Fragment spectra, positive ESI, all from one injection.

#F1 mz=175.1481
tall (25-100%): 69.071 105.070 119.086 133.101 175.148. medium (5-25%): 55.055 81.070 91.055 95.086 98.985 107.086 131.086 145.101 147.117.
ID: Composition C13H19+; not identified further. Energy setting: 27.5.
Fragment ions: 55.055 C4H7+; 69.071 C5H9+; 81.070 C6H9+ (loss of C7H10); 91.055 C7H7+ (loss of C6H12); 95.086 C7H11+ (loss of C6H8); 105.070 C8H9+ (loss of C5H10); 107.086 C8H11+ (loss of C5H8); 119.086 C9H11+ (loss of C4H8); 131.086 C10H11+ (loss of C3H8); 133.101 C10H13+ (loss of C3H6); 145.101 C11H13+ (loss of C2H6); 147.117 C11H15+ (loss of C2H4); 175.148 precursor
Candidates for C13H20O [M+H-H2O]+, with the chance of each: 2,5,5-trimethyl-1,3,6,7-tetrahydronaphthalen-2-ol, CC1(O)CC=C2C(=CCCC2(C)C)C1 (0.12); CC1=CC2=CC(O)CC(C)(C)C2CC1 (in silico) (0.03); other (0.85)

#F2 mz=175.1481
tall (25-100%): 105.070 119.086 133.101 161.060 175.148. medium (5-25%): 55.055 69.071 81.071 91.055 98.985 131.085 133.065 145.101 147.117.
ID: Composition C13H19+; not identified further. Energy setting: 27.5.
Fragment ions: 55.055 C4H7+; 69.071 C5H9+; 81.071 C6H9+ (loss of C7H10); 91.055 C7H7+ (loss of C6H12); 105.070 C8H9+ (loss of C5H10); 119.086 C9H11+ (loss of C4H8); 131.085 C10H11+ (loss of C3H8); 133.101 C10H13+ (loss of C3H6); 145.101 C11H13+ (loss of C2H6); 147.117 C11H15+ (loss of C2H4); 175.148 precursor
Candidates for C13H20O [M+H-H2O]+, with the chance of each: 2,5,5-trimethyl-1,3,6,7-tetrahydronaphthalen-2-ol, CC1(O)CC=C2C(=CCCC2(C)C)C1 (0.12); CC1=CC2=CC(O)CC(C)(C)C2CC1 (in silico) (0.03); other (0.85)

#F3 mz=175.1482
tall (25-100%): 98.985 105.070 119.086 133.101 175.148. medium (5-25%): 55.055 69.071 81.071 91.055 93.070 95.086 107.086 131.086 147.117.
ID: Composition C13H19+; not identified further. Energy setting: 27.5.
Fragment ions: 55.055 C4H7+; 69.071 C5H9+; 81.071 C6H9+ (loss of C7H10); 91.055 C7H7+ (loss of C6H12); 93.070 C7H9+ (loss of C6H10); 95.086 C7H11+ (loss of C6H8); 105.070 C8H9+ (loss of C5H10); 107.086 C8H11+ (loss of C5H8); 119.086 C9H11+ (loss of C4H8); 131.086 C10H11+ (loss of C3H8); 133.101 C10H13+ (loss of C3H6); 147.117 C11H15+ (loss of C2H4); 175.148 precursor
Candidates for C13H20O [M+H-H2O]+, with the chance of each: 2,5,5-trimethyl-1,3,6,7-tetrahydronaphthalen-2-ol, CC1(O)CC=C2C(=CCCC2(C)C)C1 (0.12); CC1=CC2=CC(O)CC(C)(C)C2CC1 (in silico) (0.03); other (0.85)

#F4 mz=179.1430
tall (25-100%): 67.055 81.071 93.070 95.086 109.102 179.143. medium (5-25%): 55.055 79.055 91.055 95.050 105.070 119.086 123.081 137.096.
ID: Composition C12H19O+; not identified further. Energy setting: 27.5.
Fragment ions: 55.055 C4H7+; 67.055 C5H7+; 79.055 C6H7+; 81.071 C6H9+ (loss of C6H10O); 91.055 C7H7+ (loss of C5H12O); 93.070 C7H9+ (loss of C5H10O); 95.050 C6H7O+ (loss of C6H12); 95.086 C7H11+ (loss of C5H8O); 105.070 C8H9+ (loss of C4H10O); 109.102 C8H13+ (loss of C4H6O); 119.086 C9H11+ (loss of C3H8O); 123.081 C8H11O+ (loss of C4H8); 137.096 C9H13O+ (loss of C3H6); 179.143 precursor

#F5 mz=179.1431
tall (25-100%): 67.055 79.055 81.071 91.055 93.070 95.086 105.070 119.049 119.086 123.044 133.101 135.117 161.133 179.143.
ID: Composition C12H19O+; not identified further. Energy setting: 27.5.
Fragment ions: 67.055 C5H7+; 79.055 C6H7+; 81.071 C6H9+ (loss of C6H10O); 91.055 C7H7+ (loss of C5H12O); 93.070 C7H9+ (loss of C5H10O); 95.086 C7H11+ (loss of C5H8O); 105.070 C8H9+ (loss of C4H10O); 119.086 C9H11+ (loss of C3H8O); 133.101 C10H13+ (loss of C2H6O); 135.117 C10H15+ (loss of C2H4O); 161.133 C12H17+ (loss of H2O); 179.143 precursor
Candidates for C12H18O [M+H]+, with the chance of each: 2-(cyclohexen-1-yl)cyclohexan-1-one, O=C1CCCCC1C1=CCCCC1 (0.11); other (0.89)

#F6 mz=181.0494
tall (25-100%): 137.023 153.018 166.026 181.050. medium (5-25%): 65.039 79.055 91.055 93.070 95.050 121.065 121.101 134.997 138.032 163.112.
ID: Composition C9H9O4+; not identified further. Energy setting: 27.5.
Fragment ions: 65.039 C5H5+; 79.055 C6H7+; 91.055 C7H7+ (loss of C2H2O4); 93.070 C7H9+ (loss of C2O4); 95.050 C6H7O+ (loss of C3H2O3); 137.023 C7H5O3+ (loss of C2H4O); 153.018 C7H5O4+ (loss of C2H4); 166.026 C8H6O4+•; 181.050 precursor

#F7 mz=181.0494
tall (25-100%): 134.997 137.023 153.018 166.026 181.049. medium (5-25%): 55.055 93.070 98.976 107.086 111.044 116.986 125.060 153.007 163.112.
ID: Composition C9H9O4+; not identified further. Energy setting: 27.5.
Fragment ions: 93.070 C7H9+ (loss of C2O4); 111.044 C6H7O2+ (loss of C3H2O2); 125.060 C7H9O2+ (loss of C2O2); 137.023 C7H5O3+ (loss of C2H4O); 153.018 C7H5O4+ (loss of C2H4); 166.026 C8H6O4+•; 181.049 precursor

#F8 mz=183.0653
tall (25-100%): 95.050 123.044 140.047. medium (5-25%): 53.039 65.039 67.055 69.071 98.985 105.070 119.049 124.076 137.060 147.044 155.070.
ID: Tentative: Syringaldehyde (C9H10O4, [M+H]+), COc1cc(C=O)cc(OC)c1O, or a close isomer. Energy setting: 27.5.
Fragment ions: 53.039 C4H5+; 65.039 C5H5+; 67.055 C5H7+; 95.050 C6H7O+ (loss of C3H4O3); 123.044 C7H7O2+ (loss of C2H4O2); 140.047 C7H8O3+•; 155.070 C8H11O3+ (loss of CO)

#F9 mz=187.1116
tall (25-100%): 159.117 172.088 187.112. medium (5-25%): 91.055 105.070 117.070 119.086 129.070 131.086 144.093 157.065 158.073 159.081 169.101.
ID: Composition C13H15O+; not identified further. Energy setting: 27.5.
Fragment ions: 91.055 C7H7+ (loss of C6H8O); 105.070 C8H9+ (loss of C5H6O); 117.070 C9H9+ (loss of C4H6O); 119.086 C9H11+ (loss of C4H4O); 129.070 C10H9+ (loss of C3H6O); 131.086 C10H11+ (loss of C3H4O); 144.093 C11H12+•; 157.065 C11H9O+ (loss of C2H6); 158.073 C11H10O+•; 159.081 C11H11O+ (loss of C2H4); 159.117 C12H15+ (loss of CO); 169.101 C13H13+ (loss of H2O); 172.088 C12H12O+•; 187.112 precursor

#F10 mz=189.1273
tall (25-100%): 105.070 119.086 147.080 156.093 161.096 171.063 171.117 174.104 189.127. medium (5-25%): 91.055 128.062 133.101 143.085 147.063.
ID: Composition C13H17O+; not identified further. Energy setting: 27.5.
Fragment ions: 91.055 C7H7+ (loss of C6H10O); 105.070 C8H9+ (loss of C5H8O); 119.086 C9H11+ (loss of C4H6O); 128.062 C10H8+•; 133.101 C10H13+ (loss of C3H4O); 143.085 C11H11+ (loss of C2H6O); 147.080 C10H11O+ (loss of C3H6); 156.093 C12H12+•; 161.096 C11H13O+ (loss of C2H4); 171.117 C13H15+ (loss of H2O); 174.104 C12H14O+•; 189.127 precursor

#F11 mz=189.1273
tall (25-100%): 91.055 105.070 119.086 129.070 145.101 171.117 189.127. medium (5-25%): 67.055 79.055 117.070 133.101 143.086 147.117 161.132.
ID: Composition C13H17O+; not identified further. Energy setting: 27.5.
Fragment ions: 67.055 C5H7+; 79.055 C6H7+; 91.055 C7H7+ (loss of C6H10O); 105.070 C8H9+ (loss of C5H8O); 117.070 C9H9+ (loss of C4H8O); 119.086 C9H11+ (loss of C4H6O); 129.070 C10H9+ (loss of C3H8O); 133.101 C10H13+ (loss of C3H4O); 143.086 C11H11+ (loss of C2H6O); 145.101 C11H13+ (loss of C2H4O); 147.117 C11H15+ (loss of C2H2O); 161.132 C12H17+ (loss of CO); 171.117 C13H15+ (loss of H2O); 189.127 precursor

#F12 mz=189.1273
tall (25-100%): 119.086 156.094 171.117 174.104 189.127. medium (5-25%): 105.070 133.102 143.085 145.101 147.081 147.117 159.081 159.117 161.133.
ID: Composition C13H17O+; not identified further. Energy setting: 27.5.
Fragment ions: 105.070 C8H9+ (loss of C5H8O); 119.086 C9H11+ (loss of C4H6O); 133.102 C10H13+ (loss of C3H4O); 143.085 C11H11+ (loss of C2H6O); 145.101 C11H13+ (loss of C2H4O); 147.081 C10H11O+ (loss of C3H6); 147.117 C11H15+ (loss of C2H2O); 156.094 C12H12+•; 159.081 C11H11O+ (loss of C2H6); 159.117 C12H15+ (loss of CH2O); 161.133 C12H17+ (loss of CO); 171.117 C13H15+ (loss of H2O); 174.104 C12H14O+•; 189.127 precursor

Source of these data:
Study organism: Indigofera bungeana
Mass spectrometer: Q Exactive
Project: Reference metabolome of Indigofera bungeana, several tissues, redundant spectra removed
